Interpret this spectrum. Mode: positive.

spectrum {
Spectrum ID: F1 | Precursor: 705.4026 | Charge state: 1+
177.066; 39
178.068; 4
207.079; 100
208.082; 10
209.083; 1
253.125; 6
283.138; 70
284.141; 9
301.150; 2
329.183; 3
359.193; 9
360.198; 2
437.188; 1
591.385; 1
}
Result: Best formula C44H50F2N4O2 as [M+H]+; not identified further. RT 4.3 min.
Peak assignments: 253.125 C12H15F2N4+; 207.079 C15H11O+; 177.066 C9H9N2O2+

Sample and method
Source: Rivulariaceae (cyanobacteria)
MS platform: maXis
Method: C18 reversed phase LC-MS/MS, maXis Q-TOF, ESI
Title: Cyanobacteria extracts and fractions - LC-MSMS
Tags: Rivulariaceae, Cyanobacteria
